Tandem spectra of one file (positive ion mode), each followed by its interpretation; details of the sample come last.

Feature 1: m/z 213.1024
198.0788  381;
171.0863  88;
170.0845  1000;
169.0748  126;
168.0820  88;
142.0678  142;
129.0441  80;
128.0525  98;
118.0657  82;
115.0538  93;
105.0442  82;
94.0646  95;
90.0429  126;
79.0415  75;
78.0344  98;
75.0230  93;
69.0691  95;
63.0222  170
C13H13N2O+; most likely C13H12N2O as [M+H]+. No structure assigned. tR 1133 s.
Peaks:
63.0222 = C5H3+
69.0691 = C5H9+
78.0344 = C5H4N+
94.0646 = C6H8N+
105.0442 = C6H5N2+
115.0538 = C9H7+ (C4H6N2O lost)
118.0657 = C8H8N+ (C5H5NO lost)
129.0441 = C8H5N2+ (C5H8O lost)
170.0845 = C11H10N2+•
198.0788 = C12H10N2O+•
Chance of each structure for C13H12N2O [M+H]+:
Harmine, COc1ccc2c(c1)[nH]c1c(C)nccc12 0.26
6-Methoxyharman, COc1ccc2[nH]c3c(C)nccc3c2c1 0.12
something else 0.62

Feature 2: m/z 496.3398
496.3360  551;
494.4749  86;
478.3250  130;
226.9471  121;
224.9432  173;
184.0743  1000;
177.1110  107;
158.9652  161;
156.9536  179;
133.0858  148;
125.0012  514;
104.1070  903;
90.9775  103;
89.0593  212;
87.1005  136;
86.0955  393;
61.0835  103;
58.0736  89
Lipid: LPC 16:0 (C24H50NO7P, [M+H]+). tR 1156 s.
Peaks:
104.1070 = C5H14NO+
156.9536 = CH2O7P+
184.0743 = C5H15NO4P+
496.3360 = precursor

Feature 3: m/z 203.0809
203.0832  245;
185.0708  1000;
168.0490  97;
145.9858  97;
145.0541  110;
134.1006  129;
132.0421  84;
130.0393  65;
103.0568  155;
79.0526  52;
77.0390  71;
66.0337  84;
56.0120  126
C11H11N2O2+; most likely C11H10N2O2 as [M+H]+. No structure assigned. tR 1202 s.
Peaks:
66.0337 = C4H4N+
77.0390 = C6H5+
185.0708 = C11H9N2O+ (H2O lost)
203.0832 = precursor
Chance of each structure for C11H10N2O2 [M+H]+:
Vasicinone, O=c1c2ccccc2nc2n1CCC2O 0.39
something else 0.61

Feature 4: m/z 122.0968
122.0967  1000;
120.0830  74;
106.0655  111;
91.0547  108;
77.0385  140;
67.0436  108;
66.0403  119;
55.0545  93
C8H12N+; most likely C8H11N as [M+H]+. No structure assigned. tR 1237 s.
Peaks:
55.0545 = C4H7+ (C4H5N lost)
77.0385 = C6H5+ (C2H7N lost)
91.0547 = C7H7+ (CH5N lost)
106.0655 = C7H8N+ (CH4 lost)
122.0967 = precursor
Chance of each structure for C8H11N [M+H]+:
2,3-Xylidine, Cc1cccc(N)c1C 0.33
2,5-Xylidine, Cc1ccc(C)c(N)c1 0.09
3,5-Xylidine, Cc1cc(C)cc(N)c1 0.07
something else 0.51

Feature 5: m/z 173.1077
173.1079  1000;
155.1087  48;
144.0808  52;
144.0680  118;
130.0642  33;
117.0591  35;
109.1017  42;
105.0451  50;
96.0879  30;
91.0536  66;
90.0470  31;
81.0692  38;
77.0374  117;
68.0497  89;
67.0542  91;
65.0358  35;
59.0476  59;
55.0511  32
Composition C11H13N2+; not identified further. tR 1252 s.
Peaks:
67.0542 = C5H7+
68.0497 = C4H6N+
81.0692 = C6H9+ (C5H4N2 lost)
90.0470 = C7H6+•
91.0536 = C7H7+ (C4H6N2 lost)
105.0451 = C6H5N2+ (C5H8 lost)
130.0642 = C9H8N+ (C2H5N lost)
144.0680 = C9H8N2+•
144.0808 = C10H10N+ (CH3N lost)
173.1079 = precursor

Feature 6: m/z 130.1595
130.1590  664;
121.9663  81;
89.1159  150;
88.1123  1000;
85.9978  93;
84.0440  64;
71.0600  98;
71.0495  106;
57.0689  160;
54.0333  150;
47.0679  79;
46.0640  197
Composition C8H20N+; not identified further. Likely class: Organonitrogen compounds. tR 1276 s.
Peaks:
57.0689 = C4H9+ (C4H11N lost)
88.1123 = C5H14N+ (C3H6 lost)
130.1590 = precursor

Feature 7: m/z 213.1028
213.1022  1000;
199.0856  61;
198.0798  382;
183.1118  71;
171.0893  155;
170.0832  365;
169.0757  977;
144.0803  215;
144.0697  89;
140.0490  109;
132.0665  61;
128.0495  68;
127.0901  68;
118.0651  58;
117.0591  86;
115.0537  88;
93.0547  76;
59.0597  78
C13H12N2O, [M+H]+: Harmine or an isomer (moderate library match). COc1ccc2c(c1)[nH]c1c(C)nccc12. Class: Alkaloids and derivatives / Harmala alkaloids. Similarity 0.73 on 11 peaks. tR 1276 s.
Peaks:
115.0537 = C9H7+ (C4H6N2O lost)
118.0651 = C8H8N+ (C5H5NO lost)
128.0495 = C9H6N+ (C4H7NO lost)
140.0490 = C10H6N+ (C3H7NO lost)
144.0803 = C10H10N+ (C3H3NO lost)
169.0757 = C11H9N2+ (C2H4O lost)
170.0832 = C11H10N2+•
198.0798 = C12H10N2O+•
213.1022 = precursor

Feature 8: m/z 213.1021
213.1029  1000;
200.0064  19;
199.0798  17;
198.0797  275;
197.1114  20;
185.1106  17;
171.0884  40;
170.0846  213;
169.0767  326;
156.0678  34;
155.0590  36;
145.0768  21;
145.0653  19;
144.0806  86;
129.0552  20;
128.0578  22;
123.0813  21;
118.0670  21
Tentative: Harmine (C13H12N2O, [M+H]+), COc1ccc2c(c1)[nH]c1c(C)nccc12, or a close isomer. (Alkaloids and derivatives / Harmala alkaloids). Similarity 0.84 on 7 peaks. tR 1327 s.
Peaks:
144.0806 = C10H10N+ (C3H3NO lost)
145.0768 = C9H9N2+ (C4H4O lost)
169.0767 = C11H9N2+ (C2H4O lost)
170.0846 = C11H10N2+•
198.0797 = C12H10N2O+•
213.1029 = precursor

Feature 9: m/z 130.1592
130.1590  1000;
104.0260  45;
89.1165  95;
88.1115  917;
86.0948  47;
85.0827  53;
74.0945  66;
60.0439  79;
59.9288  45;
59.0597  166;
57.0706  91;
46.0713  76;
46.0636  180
Composition C8H20N+; not identified further. Likely class: Organonitrogen compounds. tR 1361 s.
Peaks:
57.0706 = C4H9+ (C4H11N lost)
88.1115 = C5H14N+ (C3H6 lost)
130.1590 = precursor

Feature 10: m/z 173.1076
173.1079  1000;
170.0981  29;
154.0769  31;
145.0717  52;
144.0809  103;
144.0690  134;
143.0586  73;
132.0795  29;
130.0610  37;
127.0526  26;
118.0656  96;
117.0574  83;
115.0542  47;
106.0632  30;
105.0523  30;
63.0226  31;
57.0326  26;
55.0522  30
Composition C11H13N2+; not identified further. Likely class: Diazanaphthalenes. tR 1434 s.
Peaks:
63.0226 = C5H3+
115.0542 = C9H7+ (C2H6N2 lost)
117.0574 = C8H7N+•
118.0656 = C8H8N+ (C3H5N lost)
144.0690 = C9H8N2+•
144.0809 = C10H10N+ (CH3N lost)
173.1079 = precursor

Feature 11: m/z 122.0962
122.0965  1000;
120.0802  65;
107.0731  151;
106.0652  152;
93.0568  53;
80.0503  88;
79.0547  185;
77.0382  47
Composition C8H12N+; not identified further. Likely class: Pyridines and derivatives. tR 1447 s.
Peaks:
77.0382 = C6H5+ (C2H7N lost)
79.0547 = C6H7+ (C2H5N lost)
80.0503 = C5H6N+ (C3H6 lost)
93.0568 = C6H7N+•
106.0652 = C7H8N+ (CH4 lost)
107.0731 = C7H9N+•
122.0965 = precursor

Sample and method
Source: Pseudomonas aeruginosa
MS platform: timsTOF Pro
Strain: isolate ZG316717
Time: grown to OD600 about 2
Method: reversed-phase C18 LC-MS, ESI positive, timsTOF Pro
Extract: methanol
Material: bacterial cell pellet
Medium: LB medium
Data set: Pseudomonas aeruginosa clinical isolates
